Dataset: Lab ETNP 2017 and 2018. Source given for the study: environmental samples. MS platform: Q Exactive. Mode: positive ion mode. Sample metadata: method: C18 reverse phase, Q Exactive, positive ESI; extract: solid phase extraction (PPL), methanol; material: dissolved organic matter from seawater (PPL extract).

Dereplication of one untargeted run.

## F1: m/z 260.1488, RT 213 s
86.0601|92.6 C4H8NO+
100.0756|37.2 C5H10NO+
101.0597|49.4 C5H9O2+
111.0440|40.2 C6H7O2+
114.0913|97.9 C6H12NO+
115.0753|34.3 C6H11O2+
118.0862|14.5 C5H12NO2+
129.0545|21.7 C6H9O3+
143.0702|17.9 C7H11O3+
146.1175|26.0 C7H16NO2+
150.0913|48.7 C9H12NO+
152.1069|17.3 C9H14NO+
161.0808|13.3 C7H13O4+
178.0862|100.0 C10H12NO2+
196.0967|68.2 C10H14NO3+
228.1232|65.6 C11H18NO4+
228.1577|13.3
260.1490|15.5 C12H22NO5+ precursor
Likely formula C12H21NO5 ([M+H]+, ion C12H22NO5+). Confidence 0.95.

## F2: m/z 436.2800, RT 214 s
96.0443|13.7 C5H6NO+
96.0807|3.4
97.0647|1.2
114.0913|25.2 C6H12NO+
115.0752|1.0
132.1018|2.1
164.1070|8.0 C10H14NO+
191.1178|17.1 C11H15N2O+
192.1018|100.0 C11H14NO2+
209.1648|3.1
227.1755|2.2
228.1595|36.6 C12H22NO3+
245.1858|3.5
304.2018|6.5 C17H26N3O2+
305.1860|6.3 C17H25N2O3+
341.2438|4.1 C18H33N2O4+
418.2698|7.3 C23H36N3O4+
436.2807|37.7 C23H38N3O5+ precursor
Likely formula C23H37N3O5 ([M+H]+, ion C23H38N3O5+). Likely class: Fatty Acyls. Confidence 0.87.

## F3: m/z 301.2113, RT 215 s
96.0807|2.9
97.0648|1.1
113.1073|1.0
114.0913|100.0 C6H12NO+
115.0754|1.6
115.0946|3.5
129.0909|5.0 C7H13O2+
146.1175|10.8 C7H16NO2+
155.1178|1.7
156.1020|4.5 C8H14NO2+
156.1382|5.5 C9H18NO+
228.1595|3.0
241.1911|1.9
242.1749|7.2 C13H24NO3+
259.2015|1.8
269.1858|3.9
283.2015|1.3
301.2125|15.1 C15H29N2O4+ precursor
Likely formula C15H28N2O4 ([M+H]+, ion C15H29N2O4+). Likely class: Fatty Acyls. Confidence 0.98.
Possible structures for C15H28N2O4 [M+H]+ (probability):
- methyl 6-(6-acetamidohexanoylamino)hexanoate, COC(=O)CCCCCNC(=O)CCCCCNC(C)=O (in silico): 8%
- 7-(6-acetamidohexanoylamino)heptanoic acid, CC(=O)NCCCCCC(=O)NCCCCCCC(=O)O (in silico): 3%
- something else: 89%

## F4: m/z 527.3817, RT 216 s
96.0807|6.4 C6H10N+
113.1072|3.7
114.0913|100.0 C6H12NO+
132.1019|3.0
209.1648|8.1 C12H21N2O+
227.1754|8.7 C12H23N2O2+
228.1595|45.7 C12H22NO3+
245.1859|7.9 C12H25N2O3+
283.2016|3.5
322.2486|4.4 C18H32N3O2+
340.2594|8.2 C18H34N3O3+
341.2435|30.9 C18H33N2O4+
358.2698|8.2 C18H36N3O4+
396.2859|5.7 C21H38N3O4+
453.3438|4.6 C24H45N4O4+
454.3276|11.6 C24H44N3O5+
509.3696|9.7 C27H49N4O5+
527.3799|39.1 C27H51N4O6+ precursor
Likely formula C27H50N4O6 ([M+H]+, ion C27H51N4O6+). Likely class: Fatty Acyls. Confidence 0.98.
Possible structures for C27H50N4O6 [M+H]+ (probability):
- CCC(=O)NCCCCCC(=O)NCCCCCC(=O)NCCCCCC(=O)NCCCCCC(=O)O (in silico): 22%
- something else: 78%

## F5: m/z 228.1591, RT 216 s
82.0653|1.7
85.0649|80.7 C5H9O+
95.0491|7.1
96.0808|3.2
97.0284|13.0
97.0841|1.7
100.0756|3.6 C5H10NO+
102.0912|4.7
112.0756|100.0 C6H10NO+
114.0913|13.8 C6H12NO+
115.0389|2.1
127.0753|72.7 C7H11O2+
144.1019|53.5 C7H14NO2+
168.1016|3.6
196.0968|7.4
196.1335|5.8 C11H18NO2+
210.1679|2.7
228.1593|52.9 C12H22NO3+ precursor
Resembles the [M+H]+ spectrum of Val-C5:0 (CCCCC(=O)NC(C(=O)O)C(C)C, m/z 202.1438); the precursor differs by +C2H2. Formula C12H21NO3, [M+H]+. Suggests C2H2 more (two carbons and a double bond). The link is tentative. May be an in-source fragment of F2.

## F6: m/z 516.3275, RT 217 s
96.0807|8.9 C6H10N+
112.0757|6.6 C6H10NO+
114.0914|100.0 C6H12NO+
129.0908|4.9 C7H13O2+
146.1175|7.6 C7H16NO2+
227.1753|6.5 C12H23N2O2+
228.1595|11.6 C12H22NO3+
240.1231|6.6 C12H18NO4+
242.1750|23.6 C13H24NO3+
244.1546|7.6 C12H22NO4+
259.2017|12.7 C13H27N2O3+
339.2281|6.3 C18H31N2O4+
355.2594|8.0 C19H35N2O4+
357.2381|11.4 C18H33N2O5+
372.2857|23.5 C19H38N3O4+
484.3015|6.4 C24H42N3O7+
498.3170|23.0 C25H44N3O7+
516.3259|15.4 C25H46N3O8+ precursor
Likely formula C25H45N3O8 ([M+H]+, ion C25H46N3O8+). Confidence 0.94.

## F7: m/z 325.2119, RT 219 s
79.0545|1.8
96.0807|1.6
97.0647|1.7
98.0600|8.2 C5H8NO+
110.0600|6.9 C6H8NO+
114.0913|27.1 C6H12NO+
115.0752|1.4
131.0855|2.3
132.1018|9.2 C6H14NO2+
151.1230|2.6
152.1069|71.2 C9H14NO+
166.1226|4.1 C10H16NO+
176.1069|26.5 C11H14NO+
193.1334|11.7 C11H17N2O+
194.1174|100.0 C11H16NO2+
228.1593|1.4
307.2014|4.6 C17H27N2O3+
325.2121|22.3 C17H29N2O4+ precursor
Likely formula C17H28N2O4 ([M+H]+, ion C17H29N2O4+). Confidence 0.84.
Possible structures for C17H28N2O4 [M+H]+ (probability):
- C#CCCC(=O)NCCCCCC(=O)NCCCCCC(=O)O (in silico): 10%
- something else: 90%

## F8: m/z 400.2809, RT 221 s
96.0807|4.5 C6H10N+
114.0913|100.0 C6H12NO+
129.0909|7.3 C7H13O2+
142.0862|3.9
146.1175|10.1 C7H16NO2+
209.1648|2.1
227.1754|3.4
228.1595|3.0
241.1910|6.4 C13H25N2O2+
242.1750|22.8 C13H24NO3+
254.1861|2.1
255.1703|5.0 C13H23N2O3+
259.2015|13.3 C13H27N2O3+
355.2591|2.8
368.2546|3.0
372.2856|14.6 C19H38N3O4+
382.2695|2.2
400.2814|19.8 C20H38N3O5+ precursor
Likely formula C20H37N3O5 ([M+H]+, ion C20H38N3O5+). Confidence 0.98.
Possible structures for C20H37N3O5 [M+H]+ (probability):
- COC(=O)CCCCCNC(=O)CCCCCNC(=O)CCCCCNC=O (in silico): 17%
- something else: 83%

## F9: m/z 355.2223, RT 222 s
79.0543|2.1
96.0807|26.0 C6H10N+
97.0648|2.3
114.0551|2.5
114.0913|74.7 C6H12NO+
129.0909|10.1 C7H13O2+
146.1174|18.9 C7H16NO2+
152.1068|2.1
164.1069|3.1
182.1174|64.3 C10H16NO2+
192.1016|4.5 C11H14NO2+
194.1174|3.2
209.1284|7.1 C11H17N2O2+
210.1124|100.0 C11H16NO3+
228.1594|20.7 C12H22NO3+
242.1747|2.2
323.1964|4.6 C17H27N2O4+
355.2228|27.8 C18H31N2O5+ precursor
Ion formula C18H31N2O5+; adduct and structure open. This ion alone may not settle the call. Confidence 0.95.

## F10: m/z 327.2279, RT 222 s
96.0807|1.3
100.0756|1.7
112.0757|4.0 C6H10NO+
113.0596|1.2
114.0913|100.0 C6H12NO+
130.0862|15.1 C6H12NO2+
196.1332|1.1
198.1484|1.2
208.1332|1.0
225.1598|5.0 C12H21N2O2+
226.1438|21.1 C12H20NO3+
243.1703|20.8 C12H23N2O3+
309.2174|1.1
327.2278|31.7 C17H31N2O4+ precursor
Ion formula C17H31N2O4+; adduct and structure open. Confidence 0.99.

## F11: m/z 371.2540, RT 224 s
95.0491|28.1 C6H7O+
96.0807|38.8 C6H10N+
113.1073|2.1
114.0913|52.4 C6H12NO+
115.0753|1.9
127.0753|3.7
132.1019|7.5 C6H14NO2+
149.0596|4.9 C9H9O2+
180.1381|2.7
190.1225|4.1 C12H16NO+
191.1065|6.0 C12H15O2+
207.1491|12.8 C12H19N2O+
208.1331|100.0 C12H18NO2+
227.1754|2.0
228.1594|7.6 C12H22NO3+
245.1859|1.8
321.2171|9.9 C18H29N2O3+
339.2278|38.8 C18H31N2O4+
Likely formula C19H34N2O5 ([M+H]+, ion C19H35N2O5+). Likely class: Fatty Acyls. Confidence 0.94.

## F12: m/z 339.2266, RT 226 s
96.0807|4.6 C6H10N+
97.0647|3.1
98.0600|8.4 C5H8NO+
110.0600|8.0 C6H8NO+
114.0913|30.6 C6H12NO+
129.0909|11.9 C7H13O2+
138.0913|3.0
146.1174|19.3 C7H16NO2+
152.1069|82.2 C9H14NO+
166.1225|4.6 C10H16NO+
176.1069|27.6 C11H14NO+
190.0858|4.3
193.1336|7.5 C11H17N2O+
194.1174|100.0 C11H16NO2+
208.1331|4.8 C12H18NO2+
275.1277|2.5
307.2014|3.5
339.2283|37.8 C18H31N2O4+ precursor
Ion formula C18H31N2O4+; adduct and structure open. Likely class: Fatty Acyls. Confidence 0.99.

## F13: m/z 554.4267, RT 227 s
96.0807|6.5 C6H10N+
114.0913|100.0 C6H12NO+
131.1178|5.1 C6H15N2O+
209.1648|9.6 C12H21N2O+
226.1913|7.4 C12H24N3O+
227.1754|26.3 C12H23N2O2+
228.1595|20.6 C12H22NO3+
244.2020|8.6 C12H26N3O2+
322.2487|5.5 C18H32N3O2+
339.2752|6.3 C18H35N4O2+
340.2594|12.7 C18H34N3O3+
341.2435|15.0 C18H33N2O4+
357.2860|8.0 C18H37N4O3+
452.3594|5.1 C24H46N5O3+
453.3434|8.2 C24H45N4O4+
454.3271|5.4 C24H44N3O5+
536.4163|5.1 C29H54N5O4+
554.4272|42.0 C29H56N5O5+ precursor
Likely formula C29H55N5O5 ([M+H]+, ion C29H56N5O5+). Confidence 0.98.

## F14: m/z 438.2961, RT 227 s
96.0807|4.2 C6H10N+
98.0600|7.6 C5H8NO+
110.0600|6.1 C6H8NO+
114.0913|47.4 C6H12NO+
132.1018|5.5 C6H14NO2+
152.1070|67.7 C9H14NO+
166.1225|3.6
176.1069|25.8 C11H14NO+
193.1335|11.0 C11H17N2O+
194.1175|100.0 C11H16NO2+
227.1755|13.5 C12H23N2O2+
228.1595|42.7 C12H22NO3+
245.1859|11.8 C12H25N2O3+
296.1660|2.2
306.2176|7.2 C17H28N3O2+
307.2014|7.8 C17H27N2O3+
420.2855|11.8 C23H38N3O4+
438.2951|41.4 C23H40N3O5+ precursor
Likely formula C23H39N3O5 ([M+H]+, ion C23H40N3O5+). Confidence 0.86.

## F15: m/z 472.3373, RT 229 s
79.0544|1.8
96.0807|12.6 C6H10N+
113.1073|3.4 C6H13N2+
114.0913|55.2 C6H12NO+
115.0753|21.3 C6H11O2+
209.1648|9.7 C12H21N2O+
227.1754|17.4 C12H23N2O2+
228.1595|3.0 C12H22NO3+
246.1699|6.6 C12H24NO4+
322.2489|4.1 C18H32N3O2+
340.2597|5.3 C18H34N3O3+
341.2433|2.8 C18H33N2O4+
342.2275|20.5 C18H32NO5+
359.2540|19.7 C18H35N2O5+
440.3127|2.6 C23H42N3O5+
454.3278|5.0 C24H44N3O5+
455.3113|8.6 C24H43N2O6+
472.3380|100.0 C24H46N3O6+ precursor
Likely formula C24H45N3O6 ([M+H]+, ion C24H46N3O6+). Confidence 0.97.

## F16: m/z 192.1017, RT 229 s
79.0544|1.3
96.0444|60.0 C5H6NO+
97.0649|4.9 C6H9O+
108.0446|0.8
146.0965|0.9
150.0913|1.3
151.0751|0.8
164.1070|31.9 C10H14NO+
174.0905|1.3
192.1019|100.0 C11H14NO2+ precursor
Ion formula C11H14NO2+; adduct and structure open. Confidence 0.99.

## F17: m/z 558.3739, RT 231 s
95.0491|11.0 C6H7O+
96.0807|21.1 C6H10N+
114.0913|100.0 C6H12NO+
129.0910|9.8 C7H13O2+
146.1175|11.6 C7H16NO2+
207.1492|4.7 C12H19N2O+
208.1332|46.2 C12H18NO2+
209.1647|4.6 C12H21N2O+
227.1754|6.1 C12H23N2O2+
228.1596|11.1 C12H22NO3+
241.1910|10.6 C13H25N2O2+
242.1750|48.0 C13H24NO3+
259.2016|20.7 C13H27N2O3+
354.2751|9.0 C19H36N3O3+
355.2591|14.7 C19H35N2O4+
372.2861|9.7 C19H38N3O4+
466.3275|76.3 C25H44N3O5+
558.3750|34.3 C28H52N3O8+ precursor
Likely formula C28H51N3O8 ([M+H]+, ion C28H52N3O8+). Confidence 0.99.

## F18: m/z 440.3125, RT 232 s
96.0807|3.9
112.0756|4.5 C6H10NO+
113.1072|2.5
114.0913|100.0 C6H12NO+
115.0752|2.3
130.0862|7.9 C6H12NO2+
197.1647|3.1
209.1647|3.0
225.1598|4.9 C12H21N2O2+
226.1437|29.1 C12H20NO3+
227.1754|3.2
228.1595|4.9 C12H22NO3+
243.1702|25.0 C12H23N2O3+
338.2435|9.8 C18H32N3O3+
339.2277|21.5 C18H31N2O4+
356.2542|14.7 C18H34N3O4+
422.3013|3.7
440.3123|45.8 C23H42N3O5+ precursor
Ion formula C23H42N3O5+; adduct and structure open. Confidence 0.97.

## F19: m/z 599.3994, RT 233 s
96.0807|39.7 C6H10N+
114.0913|100.0 C6H12NO+
129.0909|9.5 C7H13O2+
146.1174|10.1 C7H16NO2+
209.1648|9.6 C12H21N2O+
210.1124|25.3 C11H16NO3+
227.1753|7.3 C12H23N2O2+
228.1593|24.0 C12H22NO3+
241.1910|8.6 C13H25N2O2+
242.1750|57.3 C13H24NO3+
259.2015|17.9 C13H27N2O3+
341.2433|10.4 C18H33N2O4+
354.2751|13.6 C19H36N3O3+
355.2590|35.4 C19H35N2O4+
372.2854|16.9 C19H38N3O4+
468.3447|10.5
581.3906|63.6 C30H53N4O7+
599.3961|17.9 C30H55N4O8+ precursor
Likely formula C30H54N4O8 ([M+H]+, ion C30H55N4O8+). Likely class: Fatty Acyls. Confidence 0.99.
Possible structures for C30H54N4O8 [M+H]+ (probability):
- COC(=O)CCCCCNC(=O)CCCCCNC(=O)CCCCCNC(=O)CCCCCNC(=O)CCCC(=O)O (in silico): 10%
- something else: 90%

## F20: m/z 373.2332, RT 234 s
96.0807|4.1 C6H10N+
97.0647|2.1
114.0913|100.0 C6H12NO+
115.0389|8.5 C5H7O3+
115.0752|3.4
129.0909|10.2 C7H13O2+
146.1174|15.2 C7H16NO2+
168.1018|1.3
195.1127|2.2
196.0966|2.2
228.1234|1.4
228.1590|1.6
241.1910|2.7
242.1749|58.4 C13H24NO3+
259.2016|1.7
341.2070|25.2 C17H29N2O5+
355.2219|4.2 C18H31N2O5+
373.2315|3.6 C18H33N2O6+ precursor
Likely formula C18H32N2O6 ([M+H]+, ion C18H33N2O6+). Likely class: Fatty Acyls. Confidence 0.99.
Possible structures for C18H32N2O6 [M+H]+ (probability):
- COC(=O)CCCCCNC(=O)CCCCCNC(=O)CCCC(=O)O (in silico): 18%
- something else: 82%

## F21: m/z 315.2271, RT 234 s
96.0808|2.0
97.0649|1.1
113.1074|1.3
114.0914|100.0 C6H12NO+
115.0754|1.2
115.0948|1.4
129.0910|5.2 C7H13O2+
146.1175|9.9 C7H16NO2+
156.1383|1.1
169.1335|2.0
170.1175|3.0
228.1594|3.2
241.1911|3.5
242.1751|12.9 C13H24NO3+
259.2017|4.3 C13H27N2O3+
283.2015|2.4
297.2170|1.2
315.2284|13.2 C16H31N2O4+ precursor
Likely formula C16H30N2O4 ([M+H]+, ion C16H31N2O4+). Likely class: Fatty Acyls. Confidence 0.98.
Possible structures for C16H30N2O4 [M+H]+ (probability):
- CCC(=O)NCCCCCC(=O)NCCCCCC(=O)OC (in silico): 13%
- something else: 87%

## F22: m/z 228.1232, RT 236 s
79.0544|5.7 C6H7+
84.0445|2.0
96.0807|7.2 C6H10N+
97.0648|19.1 C6H9O+
100.0392|100.0 C4H6NO2+
100.0756|2.5
112.0392|4.0 C5H6NO2+
112.0756|2.0
114.0550|1.5
114.0913|9.0 C6H12NO+
126.0548|1.2
168.1019|63.8 C9H14NO2+
178.0862|3.8
196.0967|41.6 C10H14NO3+
210.1486|1.9
210.1682|2.3
214.1073|51.2 C10H16NO4+
228.1210|2.1 C11H18NO4+ precursor
Ion formula C11H18NO4+; adduct and structure open. Confidence 0.99.

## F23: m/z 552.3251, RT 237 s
95.0491|0.8
114.0914|11.8 C6H12NO+
146.1181|0.9
152.1067|1.6 C9H14NO+
170.1172|1.8 C9H16NO2+
194.1181|1.3 C11H16NO2+
227.1745|1.0
228.1603|1.2 C12H22NO3+
242.1750|1.4 C13H24NO3+
252.1199|3.6
281.1835|3.1 C13H26N2NaO3+
296.1467|1.5
297.1509|1.4
365.2050|7.4 C17H30N2NaO5+
394.2678|25.5 C19H37N3NaO4+
436.2780|7.2 C21H39N3NaO5+
520.2993|5.4 C25H43N3NaO7+
552.3255|100.0 C26H47N3NaO8+ precursor
Likely formula C26H47N3O8 ([M+Na]+, ion C26H47N3NaO8+). This ion alone may not settle the call. Confidence 0.92.

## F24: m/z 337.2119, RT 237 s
96.0443|15.0 C5H6NO+
97.0647|2.4
114.0913|13.6 C6H12NO+
129.0909|10.9 C7H13O2+
146.1175|6.1 C7H16NO2+
164.1070|8.8 C10H14NO+
191.1179|12.8 C11H15N2O+
192.1018|100.0 C11H14NO2+
242.1750|14.4 C13H24NO3+
305.1859|3.3
319.2012|1.0
337.2116|44.0 C18H29N2O4+ precursor
Likely formula C18H28N2O4 ([M+H]+, ion C18H29N2O4+). Confidence 0.93.

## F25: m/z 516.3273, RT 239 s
96.0808|6.1 C6H10N+
113.1072|2.7
114.0914|100.0 C6H12NO+
115.0948|2.4
129.0910|16.6 C7H13O2+
146.1176|10.6 C7H16NO2+
226.1077|12.0 C11H16NO4+
227.1743|2.7
228.1595|4.3 C12H22NO3+
240.1233|7.8 C12H18NO4+
241.1911|9.5 C13H25N2O2+
242.1750|34.0 C13H24NO3+
259.2012|9.6 C13H27N2O3+
338.2083|4.0
354.2759|3.8
466.2903|3.2
484.3015|23.1 C24H42N3O7+
498.3184|15.6 C25H44N3O7+
Likely formula C25H45N3O8 ([M+H]+, ion C25H46N3O8+). Confidence 0.96.

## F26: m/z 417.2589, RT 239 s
84.0808|3.2
96.0807|6.4 C6H10N+
99.0440|2.4
112.0756|6.9 C6H10NO+
114.0913|100.0 C6H12NO+
129.0909|8.9 C7H13O2+
146.1174|13.0 C7H16NO2+
226.1438|3.5
240.1230|20.0 C12H18NO4+
242.1749|5.9 C13H24NO3+
254.1386|6.8 C13H20NO4+
258.1700|29.0 C13H24NO4+
269.1858|5.5 C14H25N2O3+
353.2079|2.7
367.2227|3.6
385.2331|13.7 C19H33N2O6+
399.2492|6.4 C20H35N2O6+
417.2586|9.3 C20H37N2O7+ precursor
Likely formula C20H36N2O7 ([M+H]+, ion C20H37N2O7+). Likely class: Fatty Acyls. Confidence 0.97.

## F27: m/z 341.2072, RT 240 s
96.0807|1.3
97.0648|2.7
100.0392|9.1 C4H6NO2+
114.0913|100.0 C6H12NO+
129.0909|5.4 C7H13O2+
146.1175|18.7 C7H16NO2+
168.1018|5.6 C9H14NO2+
196.0966|3.5
214.1073|3.0
341.2071|10.3 C17H29N2O5+ precursor
Ion formula C17H29N2O5+; adduct and structure open. Confidence 0.96.

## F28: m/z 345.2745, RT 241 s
79.0544|4.1 C6H7+
96.0807|17.2 C6H10N+
97.0647|1.9
111.0439|1.9
113.1074|3.2
114.0913|100.0 C6H12NO+
115.0753|2.0
115.0946|3.3
141.0910|2.2
158.1172|1.7
209.1647|5.6
227.1754|30.0 C12H23N2O2+
232.1907|16.1 C12H26NO3+
299.1640|2.3
327.1591|2.5
327.2634|2.4
328.2481|42.7 C18H34NO4+
345.2747|93.6 C18H37N2O4+ precursor
Likely formula C18H36N2O4 ([M+H]+, ion C18H37N2O4+). Likely class: Fatty Acyls. Confidence 0.99.
Possible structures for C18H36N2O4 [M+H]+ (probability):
- CCCCOCCOC(=O)CCCCCNC(=O)CCCCCN (in silico): 24%
- something else: 76%

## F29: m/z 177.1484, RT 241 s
77.0600|4.1 C3H9O2+
81.0700|3.6
83.0857|7.1 C6H11+
91.0540|5.4
93.0699|5.1 C7H9+
100.0758|6.3
101.0961|100.0 C6H13O+
103.0388|7.5
105.0699|4.8
107.0856|4.0
121.1012|4.6
131.0857|14.3
135.0802|5.1
149.0234|14.2
149.0598|19.5
149.0963|8.9
159.0807|16.9
159.1165|5.9
Likely formula C9H20O3 ([M+H]+, ion C9H21O3+). Likely class: Organooxygen compounds. Confidence 0.98.
Possible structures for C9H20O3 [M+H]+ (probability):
- 1-(1-propoxypropan-2-yloxy)propan-2-ol, CCCOCC(C)OCC(C)O: 13%
- something else: 87%
